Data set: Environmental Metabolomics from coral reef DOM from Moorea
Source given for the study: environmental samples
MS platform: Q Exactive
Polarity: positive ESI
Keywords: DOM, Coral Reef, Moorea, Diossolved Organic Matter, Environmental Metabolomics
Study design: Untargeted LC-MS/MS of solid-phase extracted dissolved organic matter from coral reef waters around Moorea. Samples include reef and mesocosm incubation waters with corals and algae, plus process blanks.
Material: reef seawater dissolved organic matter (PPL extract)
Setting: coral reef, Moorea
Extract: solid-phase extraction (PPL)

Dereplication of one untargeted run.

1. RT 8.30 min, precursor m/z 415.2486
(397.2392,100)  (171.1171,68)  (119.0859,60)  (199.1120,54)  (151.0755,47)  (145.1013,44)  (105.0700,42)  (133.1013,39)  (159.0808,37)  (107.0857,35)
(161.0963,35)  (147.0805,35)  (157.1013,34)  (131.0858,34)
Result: Ion formula C25H35O5+; adduct and structure open.
Peak formulas, by exact mass: m/z 105.0700 C8H9+; m/z 107.0857 C8H11+; m/z 119.0859 C9H11+; m/z 131.0858 C10H11+; m/z 133.1013 C10H13+; m/z 145.1013 C11H13+; m/z 147.0805 C10H11O+; m/z 151.0755 C9H11O2+; m/z 157.1013 C12H13+; m/z 159.0808 C11H11O+; m/z 161.0963 C11H13O+; m/z 171.1171 C13H15+; m/z 199.1120 C14H15O+; m/z 397.2392 C25H33O4+

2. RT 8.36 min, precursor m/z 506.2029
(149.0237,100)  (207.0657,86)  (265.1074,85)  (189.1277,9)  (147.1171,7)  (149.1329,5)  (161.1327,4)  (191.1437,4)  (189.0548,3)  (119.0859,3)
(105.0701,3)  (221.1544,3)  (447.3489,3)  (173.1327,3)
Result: C25H32NO10+; most likely C25H28O10 as [M+NH4]+. No structure assigned. Class: Carboxylic acids and derivatives.
Peak formulas, by exact mass: m/z 147.1171 C11H15+; m/z 149.0237 C8H5O3+; m/z 149.1329 C11H17+; m/z 161.1327 C12H17+; m/z 189.1277 C13H17O+; m/z 191.1437 C13H19O+; m/z 207.0657 C11H11O4+; m/z 265.1074 C14H17O5+
Candidates for C25H28O10 [M+NH4]+, with the chance of each: 6% CC(O)COC(=O)c1ccc(C(=O)OCC(C)OC(=O)c2ccc(C(=O)OCC(C)O)cc2)cc1; 4% CC(O)COC(=O)c1ccccc1C(=O)OCC(C)OC(=O)c1ccccc1C(=O)OCC(C)O (in silico); 90% something else

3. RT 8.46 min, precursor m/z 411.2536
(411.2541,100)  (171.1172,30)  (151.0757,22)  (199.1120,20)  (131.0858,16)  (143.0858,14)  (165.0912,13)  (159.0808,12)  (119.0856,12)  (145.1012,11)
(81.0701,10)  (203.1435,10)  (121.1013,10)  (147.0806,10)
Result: Ion formula C26H35O4+; adduct and structure open.
Peak formulas, by exact mass: m/z 81.0701 C6H9+; m/z 119.0856 C9H11+; m/z 121.1013 C9H13+; m/z 131.0858 C10H11+; m/z 143.0858 C11H11+; m/z 145.1012 C11H13+; m/z 147.0806 C10H11O+; m/z 151.0757 C9H11O2+; m/z 159.0808 C11H11O+; m/z 165.0912 C10H13O2+; m/z 171.1172 C13H15+; m/z 199.1120 C14H15O+; m/z 203.1435 C14H19O+; m/z 411.2541 precursor

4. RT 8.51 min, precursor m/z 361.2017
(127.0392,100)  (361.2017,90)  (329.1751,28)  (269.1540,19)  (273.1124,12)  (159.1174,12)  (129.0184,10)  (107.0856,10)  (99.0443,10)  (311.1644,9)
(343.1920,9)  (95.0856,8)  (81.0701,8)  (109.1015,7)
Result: Ion formula C21H29O5+; adduct and structure open.
Peak formulas, by exact mass: m/z 81.0701 C6H9+; m/z 95.0856 C7H11+; m/z 99.0443 C5H7O2+; m/z 107.0856 C8H11+; m/z 109.1015 C8H13+; m/z 127.0392 C6H7O3+; m/z 129.0184 C5H5O4+; m/z 159.1174 C12H15+; m/z 269.1540 C18H21O2+; m/z 273.1124 C16H17O4+; m/z 311.1644 C20H23O3+; m/z 329.1751 C20H25O4+; m/z 343.1920 C21H27O4+; m/z 361.2017 precursor

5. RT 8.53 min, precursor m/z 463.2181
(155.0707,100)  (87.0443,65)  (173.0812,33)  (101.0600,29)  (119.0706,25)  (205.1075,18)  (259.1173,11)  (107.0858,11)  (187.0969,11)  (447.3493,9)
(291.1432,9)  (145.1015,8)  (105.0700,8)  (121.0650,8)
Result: Ion formula C21H35O11+; adduct and structure open. Class: Carboxylic acids and derivatives.
Peak formulas, by exact mass: m/z 87.0443 C4H7O2+; m/z 101.0600 C5H9O2+; m/z 105.0700 C8H9+; m/z 107.0858 C8H11+; m/z 119.0706 C5H11O3+; m/z 121.0650 C8H9O+; m/z 145.1015 C11H13+; m/z 155.0707 C8H11O3+; m/z 173.0812 C8H13O4+; m/z 187.0969 C9H15O4+; m/z 205.1075 C9H17O5+; m/z 259.1173 C12H19O6+

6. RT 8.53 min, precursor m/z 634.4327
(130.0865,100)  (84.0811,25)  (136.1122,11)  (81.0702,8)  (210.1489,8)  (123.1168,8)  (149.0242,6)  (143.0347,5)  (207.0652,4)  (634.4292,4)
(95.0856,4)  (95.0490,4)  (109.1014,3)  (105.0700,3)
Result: Ion formula C36H60NO8+; adduct and structure open.
Peak formulas, by exact mass: m/z 81.0702 C6H9+; m/z 84.0811 C5H10N+; m/z 95.0490 C6H7O+; m/z 95.0856 C7H11+; m/z 123.1168 C9H15+; m/z 130.0865 C6H12NO2+; m/z 136.1122 C9H14N+; m/z 143.0347 C6H7O4+; m/z 149.0242 C8H5O3+; m/z 207.0652 C11H11O4+; m/z 210.1489 C12H20NO2+; m/z 634.4292 precursor

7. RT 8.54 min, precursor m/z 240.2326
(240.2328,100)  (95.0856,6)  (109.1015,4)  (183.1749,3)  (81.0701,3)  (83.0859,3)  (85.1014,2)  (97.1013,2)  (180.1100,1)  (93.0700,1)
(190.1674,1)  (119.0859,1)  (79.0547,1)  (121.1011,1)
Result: Ion formula C15H30NO+; adduct and structure open.
Peak formulas, by exact mass: m/z 79.0547 C6H7+; m/z 81.0701 C6H9+; m/z 83.0859 C6H11+; m/z 85.1014 C6H13+; m/z 93.0700 C7H9+; m/z 95.0856 C7H11+; m/z 97.1013 C7H13+; m/z 109.1015 C8H13+; m/z 119.0859 C9H11+; m/z 121.1011 C9H13+; m/z 183.1749 C12H23O+; m/z 240.2328 precursor

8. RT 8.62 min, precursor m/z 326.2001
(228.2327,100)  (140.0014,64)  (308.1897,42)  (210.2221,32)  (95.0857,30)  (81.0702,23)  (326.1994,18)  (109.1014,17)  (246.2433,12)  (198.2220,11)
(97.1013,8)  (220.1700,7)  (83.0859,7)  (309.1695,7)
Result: C14H32NO5S+; most likely C14H31NO5S as [M+H]+. No structure assigned.
Peak formulas, by exact mass: m/z 81.0702 C6H9+; m/z 83.0859 C6H11+; m/z 95.0857 C7H11+; m/z 97.1013 C7H13+; m/z 109.1014 C8H13+; m/z 140.0014 C2H6NO4S+; m/z 198.2220 C13H28N+; m/z 220.1700 C14H22NO+; m/z 228.2327 C14H30NO+; m/z 246.2433 C14H32NO2+; m/z 308.1897 C14H30NO4S+; m/z 326.1994 precursor
Candidates for C14H31NO5S [M+H]+, with the chance of each: 14% CCCCCCCCCCCC(O)C(N)COS(=O)(=O)O (in silico); 86% something else

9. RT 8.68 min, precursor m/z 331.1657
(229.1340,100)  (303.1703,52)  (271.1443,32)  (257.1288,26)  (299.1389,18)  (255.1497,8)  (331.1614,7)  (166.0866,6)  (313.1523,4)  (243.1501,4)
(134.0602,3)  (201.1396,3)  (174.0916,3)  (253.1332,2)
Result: C18H23N2O4+; most likely C18H22N2O4 as [M+H]+. No structure assigned.
Peak formulas, by exact mass: m/z 166.0866 C9H12NO2+; m/z 229.1340 C14H17N2O+; m/z 243.1501 C15H19N2O+; m/z 255.1497 C16H19N2O+; m/z 257.1288 C15H17N2O2+; m/z 271.1443 C16H19N2O2+; m/z 299.1389 C17H19N2O3+; m/z 303.1703 C17H23N2O3+
Candidates for C18H22N2O4 [M+H]+, with the chance of each: 30% CCC1=C(C)C(=O)NC1=Cc1[nH]c(C=O)c(CCC(=O)OC)c1C; 5% CCC1=C(C)C(=Cc2[nH]c(C=O)c(CCC(=O)OC)c2C)NC1=O; 65% something else

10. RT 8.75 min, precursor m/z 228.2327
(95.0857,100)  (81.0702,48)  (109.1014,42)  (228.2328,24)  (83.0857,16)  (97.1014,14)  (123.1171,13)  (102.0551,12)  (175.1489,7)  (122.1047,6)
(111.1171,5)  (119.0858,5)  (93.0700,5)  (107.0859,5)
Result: Ion formula C14H30NO+; adduct and structure open.
Peak formulas, by exact mass: m/z 81.0702 C6H9+; m/z 83.0857 C6H11+; m/z 93.0700 C7H9+; m/z 95.0857 C7H11+; m/z 97.1014 C7H13+; m/z 107.0859 C8H11+; m/z 109.1014 C8H13+; m/z 111.1171 C8H15+; m/z 123.1171 C9H15+; m/z 228.2328 precursor

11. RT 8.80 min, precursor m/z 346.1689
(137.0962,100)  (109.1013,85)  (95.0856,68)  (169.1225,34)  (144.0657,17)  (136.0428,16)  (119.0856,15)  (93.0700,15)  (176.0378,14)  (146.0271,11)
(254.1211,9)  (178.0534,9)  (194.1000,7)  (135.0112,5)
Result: C16H28NO5S+; most likely C16H27NO5S as [M+H]+. No structure assigned. Class: Carboxylic acids and derivatives.
Peak formulas, by exact mass: m/z 93.0700 C7H9+; m/z 95.0856 C7H11+; m/z 109.1013 C8H13+; m/z 119.0856 C9H11+; m/z 135.0112 C4H7O3S+; m/z 136.0428 C4H10NO2S+; m/z 137.0962 C9H13O+; m/z 144.0657 C6H10NO3+; m/z 146.0271 C5H8NO2S+; m/z 169.1225 C10H17O2+; m/z 176.0378 C6H10NO3S+; m/z 178.0534 C6H12NO3S+; m/z 194.1000 C11H16NS+; m/z 254.1211 C13H20NO2S+

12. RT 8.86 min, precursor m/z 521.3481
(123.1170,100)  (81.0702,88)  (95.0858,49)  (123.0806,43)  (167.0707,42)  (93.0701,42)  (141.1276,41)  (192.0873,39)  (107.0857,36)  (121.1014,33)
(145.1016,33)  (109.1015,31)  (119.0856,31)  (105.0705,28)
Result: Ion formula C30H49O7+; adduct and structure open.
Peak formulas, by exact mass: m/z 81.0702 C6H9+; m/z 93.0701 C7H9+; m/z 95.0858 C7H11+; m/z 105.0705 C8H9+; m/z 107.0857 C8H11+; m/z 109.1015 C8H13+; m/z 119.0856 C9H11+; m/z 121.1014 C9H13+; m/z 123.0806 C8H11O+; m/z 123.1170 C9H15+; m/z 141.1276 C9H17O+; m/z 145.1016 C11H13+; m/z 167.0707 C9H11O3+

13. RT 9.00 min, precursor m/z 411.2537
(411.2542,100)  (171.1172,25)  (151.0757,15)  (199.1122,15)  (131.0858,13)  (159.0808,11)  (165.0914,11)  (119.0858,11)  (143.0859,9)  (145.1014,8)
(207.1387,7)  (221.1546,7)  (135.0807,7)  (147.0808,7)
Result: Ion formula C26H35O4+; adduct and structure open.
Peak formulas, by exact mass: m/z 119.0858 C9H11+; m/z 131.0858 C10H11+; m/z 135.0807 C9H11O+; m/z 143.0859 C11H11+; m/z 145.1014 C11H13+; m/z 147.0808 C10H11O+; m/z 151.0757 C9H11O2+; m/z 159.0808 C11H11O+; m/z 165.0914 C10H13O2+; m/z 171.1172 C13H15+; m/z 199.1122 C14H15O+; m/z 207.1387 C13H19O2+; m/z 221.1546 C14H21O2+; m/z 411.2542 precursor

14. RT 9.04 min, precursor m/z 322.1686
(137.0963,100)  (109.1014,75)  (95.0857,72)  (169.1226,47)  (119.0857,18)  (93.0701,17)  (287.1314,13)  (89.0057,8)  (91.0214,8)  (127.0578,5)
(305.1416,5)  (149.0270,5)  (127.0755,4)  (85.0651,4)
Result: Ion formula C14H28NO5S+; adduct and structure open.
Peak formulas, by exact mass: m/z 89.0057 C3H5OS+; m/z 91.0214 C3H7OS+; m/z 93.0701 C7H9+; m/z 95.0857 C7H11+; m/z 109.1014 C8H13+; m/z 119.0857 C9H11+; m/z 127.0578 C7H11S+; m/z 127.0755 C7H11O2+; m/z 137.0963 C9H13O+; m/z 149.0270 C5H9O3S+; m/z 169.1226 C10H17O2+; m/z 287.1314 C14H23O4S+; m/z 305.1416 C14H25O5S+

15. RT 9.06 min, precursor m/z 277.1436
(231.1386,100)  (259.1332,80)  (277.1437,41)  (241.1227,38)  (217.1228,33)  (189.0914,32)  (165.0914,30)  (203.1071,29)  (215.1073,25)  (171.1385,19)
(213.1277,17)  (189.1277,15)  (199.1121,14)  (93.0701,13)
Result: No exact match. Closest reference: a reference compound, CC(C(=O)O)=C1CCC2(C)CCC(=O)C(C)C2C1=O ([M+H]+ 265.1434), shifted by +12.0000 (+C). So [M+H]+ of C16H20O4. The scaffold is a hypothesis.
Peak formulas, by exact mass: m/z 93.0701 C7H9+; m/z 189.0914 C12H13O2+; m/z 189.1277 C13H17O+; m/z 203.1071 C13H15O2+; m/z 213.1277 C15H17O+; m/z 217.1228 C14H17O2+; m/z 231.1386 C15H19O2+; m/z 241.1227 C16H17O2+; m/z 259.1332 C16H19O3+; m/z 277.1437 precursor

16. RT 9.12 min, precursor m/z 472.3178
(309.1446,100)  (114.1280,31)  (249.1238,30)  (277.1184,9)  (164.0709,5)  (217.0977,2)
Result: No confident match or formula.

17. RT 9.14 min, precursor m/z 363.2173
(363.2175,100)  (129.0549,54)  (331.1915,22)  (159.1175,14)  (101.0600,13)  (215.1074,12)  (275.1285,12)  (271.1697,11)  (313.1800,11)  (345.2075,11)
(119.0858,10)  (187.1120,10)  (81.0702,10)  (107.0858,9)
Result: C21H31O5+; most likely C21H30O5 as [M+H]+. No structure assigned.
Peak formulas, by exact mass: m/z 81.0702 C6H9+; m/z 101.0600 C5H9O2+; m/z 107.0858 C8H11+; m/z 119.0858 C9H11+; m/z 129.0549 C6H9O3+; m/z 159.1175 C12H15+; m/z 187.1120 C13H15O+; m/z 215.1074 C14H15O2+; m/z 271.1697 C18H23O2+; m/z 275.1285 C16H19O4+; m/z 313.1800 C20H25O3+; m/z 331.1915 C20H27O4+; m/z 345.2075 C21H29O4+; m/z 363.2175 precursor

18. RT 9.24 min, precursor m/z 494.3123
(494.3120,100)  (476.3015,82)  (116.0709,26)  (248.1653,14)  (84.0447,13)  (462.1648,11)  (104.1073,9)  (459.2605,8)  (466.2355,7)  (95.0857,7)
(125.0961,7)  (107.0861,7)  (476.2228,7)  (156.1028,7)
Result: Ion formula C27H44NO7+; adduct and structure open.
Peak formulas, by exact mass: m/z 84.0447 C4H6NO+; m/z 95.0857 C7H11+; m/z 104.1073 C5H14NO+; m/z 107.0861 C8H11+; m/z 116.0709 C5H10NO2+; m/z 125.0961 C8H13O+; m/z 156.1028 C8H14NO2+; m/z 248.1653 C15H22NO2+; m/z 476.3015 C27H42NO6+; m/z 494.3120 precursor

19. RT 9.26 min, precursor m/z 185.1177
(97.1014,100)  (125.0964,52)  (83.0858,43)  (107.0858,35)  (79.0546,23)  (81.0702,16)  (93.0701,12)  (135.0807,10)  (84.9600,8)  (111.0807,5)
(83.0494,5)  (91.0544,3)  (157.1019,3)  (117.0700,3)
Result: Ion formula C10H17O3+; adduct and structure open. May be an in-source fragment.
Peak formulas, by exact mass: m/z 79.0546 C6H7+; m/z 81.0702 C6H9+; m/z 83.0494 C5H7O+; m/z 83.0858 C6H11+; m/z 93.0701 C7H9+; m/z 97.1014 C7H13+; m/z 107.0858 C8H11+; m/z 111.0807 C7H11O+; m/z 125.0964 C8H13O+; m/z 135.0807 C9H11O+

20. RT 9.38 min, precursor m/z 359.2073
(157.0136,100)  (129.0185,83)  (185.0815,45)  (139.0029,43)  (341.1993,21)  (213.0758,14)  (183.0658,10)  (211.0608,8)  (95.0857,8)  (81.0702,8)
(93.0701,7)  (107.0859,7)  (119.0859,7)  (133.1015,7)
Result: C18H31O7+; most likely C18H30O7 as [M+H]+. No structure assigned. Class: Carboxylic acids and derivatives.
Peak formulas, by exact mass: m/z 81.0702 C6H9+; m/z 93.0701 C7H9+; m/z 95.0857 C7H11+; m/z 107.0859 C8H11+; m/z 119.0859 C9H11+; m/z 129.0185 C5H5O4+; m/z 133.1015 C10H13+; m/z 157.0136 C6H5O5+; m/z 183.0658 C9H11O4+; m/z 185.0815 C9H13O4+; m/z 213.0758 C10H13O5+

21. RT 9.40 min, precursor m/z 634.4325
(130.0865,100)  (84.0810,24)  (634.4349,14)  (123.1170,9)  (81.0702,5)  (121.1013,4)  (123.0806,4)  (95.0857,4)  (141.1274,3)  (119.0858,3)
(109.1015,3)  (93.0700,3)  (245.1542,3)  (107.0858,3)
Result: Ion formula C36H60NO8+; adduct and structure open.
Peak formulas, by exact mass: m/z 81.0702 C6H9+; m/z 84.0810 C5H10N+; m/z 123.1170 C9H15+; m/z 130.0865 C6H12NO2+; m/z 634.4349 precursor

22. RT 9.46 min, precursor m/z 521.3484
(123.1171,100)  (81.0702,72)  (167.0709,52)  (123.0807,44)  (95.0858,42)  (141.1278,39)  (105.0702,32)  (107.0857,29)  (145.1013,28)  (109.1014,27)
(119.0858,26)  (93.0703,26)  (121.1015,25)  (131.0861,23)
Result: Ion formula C30H49O7+; adduct and structure open.
Peak formulas, by exact mass: m/z 81.0702 C6H9+; m/z 93.0703 C7H9+; m/z 95.0858 C7H11+; m/z 105.0702 C8H9+; m/z 107.0857 C8H11+; m/z 109.1014 C8H13+; m/z 119.0858 C9H11+; m/z 121.1015 C9H13+; m/z 123.0807 C8H11O+; m/z 123.1171 C9H15+; m/z 131.0861 C10H11+; m/z 141.1278 C9H17O+; m/z 145.1013 C11H13+; m/z 167.0709 C9H11O3+

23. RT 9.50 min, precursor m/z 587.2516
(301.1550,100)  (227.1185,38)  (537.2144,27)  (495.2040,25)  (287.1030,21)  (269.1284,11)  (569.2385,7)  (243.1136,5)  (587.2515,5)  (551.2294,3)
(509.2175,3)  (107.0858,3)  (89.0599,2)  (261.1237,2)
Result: C32H35N4O7+; most likely C32H34N4O7 as [M+H]+. No structure assigned. Class: Tetrapyrroles and derivatives.
Peak formulas, by exact mass: m/z 227.1185 C14H15N2O+; m/z 243.1136 C14H15N2O2+; m/z 269.1284 C16H17N2O2+; m/z 287.1030 C15H15N2O4+; m/z 301.1550 C17H21N2O3+; m/z 495.2040 C29H27N4O4+; m/z 537.2144 C31H29N4O5+; m/z 569.2385 C32H33N4O6+; m/z 587.2515 precursor

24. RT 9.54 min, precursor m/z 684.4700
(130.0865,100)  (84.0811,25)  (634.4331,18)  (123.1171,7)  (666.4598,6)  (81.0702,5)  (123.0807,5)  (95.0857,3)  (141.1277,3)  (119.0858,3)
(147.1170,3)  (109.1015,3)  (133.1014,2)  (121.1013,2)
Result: Best ion formula, uncertain: C37H66NO10+. This ion alone may not settle the call.
Peak formulas, by exact mass: m/z 81.0702 C6H9+; m/z 84.0811 C5H10N+; m/z 123.0807 C8H11O+; m/z 123.1171 C9H15+; m/z 130.0865 C6H12NO2+; m/z 634.4331 C36H60NO8+; m/z 666.4598 C37H64NO9+

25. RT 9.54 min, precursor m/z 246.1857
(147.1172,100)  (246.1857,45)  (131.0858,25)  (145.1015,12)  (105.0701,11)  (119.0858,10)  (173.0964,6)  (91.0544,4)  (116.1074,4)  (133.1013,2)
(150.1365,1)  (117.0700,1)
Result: Ion formula C16H24NO+; adduct and structure open.
Peak formulas, by exact mass: m/z 105.0701 C8H9+; m/z 119.0858 C9H11+; m/z 131.0858 C10H11+; m/z 145.1015 C11H13+; m/z 147.1172 C11H15+; m/z 173.0964 C12H13O+; m/z 246.1857 precursor

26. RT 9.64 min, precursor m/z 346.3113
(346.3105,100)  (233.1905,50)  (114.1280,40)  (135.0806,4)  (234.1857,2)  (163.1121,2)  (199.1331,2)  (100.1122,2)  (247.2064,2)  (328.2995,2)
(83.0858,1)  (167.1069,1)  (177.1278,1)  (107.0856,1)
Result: C23H40NO+; most likely C23H39NO as [M+H]+. No structure assigned.
Peak formulas, by exact mass: m/z 114.1280 C7H16N+; m/z 135.0806 C9H11O+; m/z 163.1121 C11H15O+; m/z 233.1905 C16H25O+; m/z 234.1857 C15H24NO+; m/z 346.3105 precursor

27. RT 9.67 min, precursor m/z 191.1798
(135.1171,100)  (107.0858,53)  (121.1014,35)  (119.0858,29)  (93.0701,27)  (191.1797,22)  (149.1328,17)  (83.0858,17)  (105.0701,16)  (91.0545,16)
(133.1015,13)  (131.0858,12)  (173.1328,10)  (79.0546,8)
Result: Ion formula C14H23+; adduct and structure open.
Peak formulas, by exact mass: m/z 79.0546 C6H7+; m/z 83.0858 C6H11+; m/z 91.0545 C7H7+; m/z 93.0701 C7H9+; m/z 105.0701 C8H9+; m/z 107.0858 C8H11+; m/z 119.0858 C9H11+; m/z 121.1014 C9H13+; m/z 133.1015 C10H13+; m/z 135.1171 C10H15+; m/z 149.1328 C11H17+; m/z 191.1797 precursor

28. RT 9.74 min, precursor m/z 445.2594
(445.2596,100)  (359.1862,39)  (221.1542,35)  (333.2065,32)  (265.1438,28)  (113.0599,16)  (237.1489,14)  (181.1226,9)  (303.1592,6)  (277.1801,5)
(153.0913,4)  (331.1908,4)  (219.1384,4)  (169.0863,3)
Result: Ion formula C26H37O6+; adduct and structure open.
Peak formulas, by exact mass: m/z 113.0599 C6H9O2+; m/z 153.0913 C9H13O2+; m/z 169.0863 C9H13O3+; m/z 181.1226 C11H17O2+; m/z 219.1384 C14H19O2+; m/z 221.1542 C14H21O2+; m/z 237.1489 C14H21O3+; m/z 265.1438 C15H21O4+; m/z 277.1801 C17H25O3+; m/z 303.1592 C18H23O4+; m/z 331.1908 C20H27O4+; m/z 333.2065 C20H29O4+; m/z 359.1862 C21H27O5+; m/z 445.2596 precursor

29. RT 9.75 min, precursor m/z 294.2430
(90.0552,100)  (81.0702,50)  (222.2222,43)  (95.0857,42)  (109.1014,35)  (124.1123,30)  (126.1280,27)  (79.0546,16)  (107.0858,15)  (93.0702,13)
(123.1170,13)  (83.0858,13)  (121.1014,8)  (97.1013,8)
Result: Ion formula C18H32NO2+; adduct and structure open.
Peak formulas, by exact mass: m/z 79.0546 C6H7+; m/z 81.0702 C6H9+; m/z 83.0858 C6H11+; m/z 90.0552 C3H8NO2+; m/z 93.0702 C7H9+; m/z 95.0857 C7H11+; m/z 97.1013 C7H13+; m/z 107.0858 C8H11+; m/z 109.1014 C8H13+; m/z 121.1014 C9H13+; m/z 123.1170 C9H15+; m/z 124.1123 C8H14N+; m/z 126.1280 C8H16N+; m/z 222.2222 C15H28N+

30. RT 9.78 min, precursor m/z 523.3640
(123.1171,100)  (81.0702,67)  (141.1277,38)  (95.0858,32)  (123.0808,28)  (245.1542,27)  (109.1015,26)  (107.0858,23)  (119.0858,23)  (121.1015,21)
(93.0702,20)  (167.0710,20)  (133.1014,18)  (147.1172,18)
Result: C30H51O7+; most likely C30H50O7 as [M+H]+. No structure assigned.
Peak formulas, by exact mass: m/z 81.0702 C6H9+; m/z 93.0702 C7H9+; m/z 95.0858 C7H11+; m/z 107.0858 C8H11+; m/z 109.1015 C8H13+; m/z 119.0858 C9H11+; m/z 121.1015 C9H13+; m/z 123.0808 C8H11O+; m/z 123.1171 C9H15+; m/z 133.1014 C10H13+; m/z 141.1277 C9H17O+; m/z 147.1172 C11H15+; m/z 167.0710 C9H11O3+; m/z 245.1542 C16H21O2+

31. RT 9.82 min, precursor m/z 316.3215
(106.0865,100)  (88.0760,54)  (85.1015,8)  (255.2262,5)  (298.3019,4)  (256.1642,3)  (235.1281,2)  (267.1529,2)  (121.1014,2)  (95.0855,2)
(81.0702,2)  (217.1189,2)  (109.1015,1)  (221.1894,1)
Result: Ion formula C19H42NO2+; adduct and structure open.
Peak formulas, by exact mass: m/z 85.1015 C6H13+

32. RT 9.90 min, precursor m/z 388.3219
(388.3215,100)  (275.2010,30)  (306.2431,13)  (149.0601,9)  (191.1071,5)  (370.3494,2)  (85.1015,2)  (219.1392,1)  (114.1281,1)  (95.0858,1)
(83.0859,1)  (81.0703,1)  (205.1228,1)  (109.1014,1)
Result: Ion formula C25H42NO2+; adduct and structure open.
Peak formulas, by exact mass: m/z 81.0703 C6H9+; m/z 83.0859 C6H11+; m/z 85.1015 C6H13+; m/z 95.0858 C7H11+; m/z 114.1281 C7H16N+; m/z 149.0601 C9H9O2+; m/z 191.1071 C12H15O2+; m/z 205.1228 C13H17O2+; m/z 219.1392 C14H19O2+; m/z 275.2010 C18H27O2+; m/z 306.2431 C19H32NO2+; m/z 388.3215 precursor

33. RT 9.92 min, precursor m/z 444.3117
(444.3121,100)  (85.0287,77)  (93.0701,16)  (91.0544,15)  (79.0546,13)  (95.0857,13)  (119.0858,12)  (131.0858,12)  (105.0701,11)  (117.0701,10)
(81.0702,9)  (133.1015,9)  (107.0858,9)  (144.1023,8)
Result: Ion formula C27H42NO4+; adduct and structure open.
Peak formulas, by exact mass: m/z 79.0546 C6H7+; m/z 81.0702 C6H9+; m/z 85.0287 C4H5O2+; m/z 91.0544 C7H7+; m/z 93.0701 C7H9+; m/z 95.0857 C7H11+; m/z 105.0701 C8H9+; m/z 107.0858 C8H11+; m/z 117.0701 C9H9+; m/z 119.0858 C9H11+; m/z 131.0858 C10H11+; m/z 133.1015 C10H13+; m/z 144.1023 C7H14NO2+; m/z 444.3121 precursor
